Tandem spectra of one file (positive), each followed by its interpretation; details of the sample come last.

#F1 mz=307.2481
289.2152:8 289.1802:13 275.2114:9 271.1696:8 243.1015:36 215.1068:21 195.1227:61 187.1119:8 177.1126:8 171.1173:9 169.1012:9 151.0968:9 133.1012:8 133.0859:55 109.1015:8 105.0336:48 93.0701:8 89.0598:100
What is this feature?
Likely formula C16H34O5 ([M+H]+, ion C16H35O5+). Class: Organooxygen compounds. tR 578 s.
Candidates for C16H34O5 [M+H]+, with the chance of each: CCCCCCCCOCCOCCOCCOCCO, p=21% | not listed, p=79%
Peak assignments: 89.0598 C4H9O2+ | 93.0701 C7H9+ | 109.1015 C8H13+ | 133.0859 C6H13O3+ | 133.1012 C10H13+ | 151.0968 C6H15O4+ | 177.1126 C8H17O4+ | 195.1227 C8H19O5+

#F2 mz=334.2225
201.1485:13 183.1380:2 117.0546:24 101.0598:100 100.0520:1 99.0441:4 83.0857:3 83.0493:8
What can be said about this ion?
Ion formula C16H32NO6+; adduct and structure open. tR 582 s.
Peak assignments: 83.0493 C5H7O+ | 99.0441 C5H7O2+ | 101.0598 C5H9O2+ | 117.0546 C5H9O3+ | 201.1485 C11H21O3+

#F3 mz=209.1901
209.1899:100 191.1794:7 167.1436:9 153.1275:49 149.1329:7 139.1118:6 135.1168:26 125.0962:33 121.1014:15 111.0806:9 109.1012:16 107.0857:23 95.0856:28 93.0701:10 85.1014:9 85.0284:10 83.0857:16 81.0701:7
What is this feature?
Ion formula C14H25O+; adduct and structure open. tR 575 s.
Peak assignments: 81.0701 C6H9+ | 83.0857 C6H11+ | 85.1014 C6H13+ | 93.0701 C7H9+ | 95.0856 C7H11+ | 107.0857 C8H11+ | 109.1012 C8H13+ | 111.0806 C7H11O+ | 121.1014 C9H13+ | 125.0962 C8H13O+ | 135.1168 C10H15+ | 139.1118 C9H15O+ | 149.1329 C11H17+ | 153.1275 C10H17O+ | 167.1436 C11H19O+ | 191.1794 C14H23+ | 209.1899 precursor

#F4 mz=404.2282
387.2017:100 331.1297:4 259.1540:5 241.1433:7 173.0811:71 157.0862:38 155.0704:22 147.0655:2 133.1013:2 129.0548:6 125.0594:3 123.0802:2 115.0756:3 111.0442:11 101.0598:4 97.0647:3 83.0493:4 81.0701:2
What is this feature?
Likely formula C19H30O8 ([M+NH4]+, ion C19H34NO8+). Class: Carboxylic acids and derivatives. tR 577 s.
Candidates for C19H30O8 [M+NH4]+, with the chance of each: CC1(C)COC(=O)CCCCC(=O)OCCOC(=O)CCCCC(=O)OC1, p=43% | not listed, p=57%
Peak assignments: 101.0598 C5H9O2+ | 111.0442 C6H7O2+ | 129.0548 C6H9O3+ | 155.0704 C8H11O3+ | 157.0862 C8H13O3+ | 173.0811 C8H13O4+ | 241.1433 C13H21O4+ | 259.1540 C13H23O5+ | 387.2017 C19H31O8+

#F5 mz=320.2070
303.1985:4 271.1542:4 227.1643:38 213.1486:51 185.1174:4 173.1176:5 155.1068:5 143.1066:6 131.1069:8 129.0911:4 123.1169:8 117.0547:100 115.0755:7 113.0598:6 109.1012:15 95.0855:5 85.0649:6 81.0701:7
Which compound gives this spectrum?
Likely formula C15H26O6 ([M+NH4]+, ion C15H30NO6+). tR 576 s.
Peak assignments: 81.0701 C6H9+ | 85.0649 C5H9O+ | 95.0855 C7H11+ | 109.1012 C8H13+ | 113.0598 C6H9O2+ | 115.0755 C6H11O2+ | 117.0547 C5H9O3+ | 123.1169 C9H15+ | 129.0911 C7H13O2+ | 131.1069 C7H15O2+ | 143.1066 C8H15O2+ | 155.1068 C9H15O2+ | 173.1176 C9H17O3+ | 213.1486 C12H21O3+ | 227.1643 C13H23O3+

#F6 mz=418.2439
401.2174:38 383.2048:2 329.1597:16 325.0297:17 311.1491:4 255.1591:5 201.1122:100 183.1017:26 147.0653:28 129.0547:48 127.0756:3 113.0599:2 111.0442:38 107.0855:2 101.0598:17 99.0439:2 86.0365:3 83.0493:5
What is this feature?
Ion formula C20H36NO8+; adduct and structure open. tR 577 s.
Peak assignments: 83.0493 C5H7O+ | 101.0598 C5H9O2+ | 111.0442 C6H7O2+ | 129.0547 C6H9O3+ | 147.0653 C6H11O4+ | 183.1017 C10H15O3+ | 201.1122 C10H17O4+ | 255.1591 C14H23O4+ | 329.1597 C16H25O7+ | 401.2174 C20H33O8+

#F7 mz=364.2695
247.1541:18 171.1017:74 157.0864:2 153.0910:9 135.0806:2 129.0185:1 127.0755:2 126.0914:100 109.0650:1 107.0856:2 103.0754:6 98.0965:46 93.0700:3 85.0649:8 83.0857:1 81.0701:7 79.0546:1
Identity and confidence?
Tentative composition C18H38NO6+. tR 579 s.
Peak assignments: 81.0701 C6H9+ | 85.0649 C5H9O+ | 103.0754 C5H11O2+ | 153.0910 C9H13O2+ | 171.1017 C9H15O3+ | 247.1541 C12H23O5+

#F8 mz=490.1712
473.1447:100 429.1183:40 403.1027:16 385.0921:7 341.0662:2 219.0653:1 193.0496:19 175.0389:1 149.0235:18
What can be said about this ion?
Likely formula C24H24O10 ([M+NH4]+, ion C24H28NO10+). Class: Carboxylic acids and derivatives. tR 575 s.
Candidates for C24H24O10 [M+NH4]+, with the chance of each: O=C1OCCOCCOC(=O)c2ccc(cc2)C(=O)OCCOCCOC(=O)c2ccc1cc2, p=22% | O=C1OCCOCCOC(=O)c2cccc(c2)C(=O)OCCOCCOC(=O)c2cccc1c2, p=13% | O=C1OCCOCCOC(=O)c2ccccc2C(=O)OCCOCCOC(=O)c2ccccc21, p=5% | not listed, p=60%
Peak assignments: 149.0235 C8H5O3+ | 193.0496 C10H9O4+ | 385.0921 C20H17O8+ | 403.1027 C20H19O9+ | 429.1183 C22H21O9+ | 473.1447 C24H25O10+

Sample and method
Source given for the study: environmental samples
Mass spectrometer: Q Exactive
Study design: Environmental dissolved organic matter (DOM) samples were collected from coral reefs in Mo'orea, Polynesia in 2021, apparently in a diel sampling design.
Setting: coral reef
Material: reef water dissolved organic matter
Study: Moorea2021 Diel PearlJam Recharge
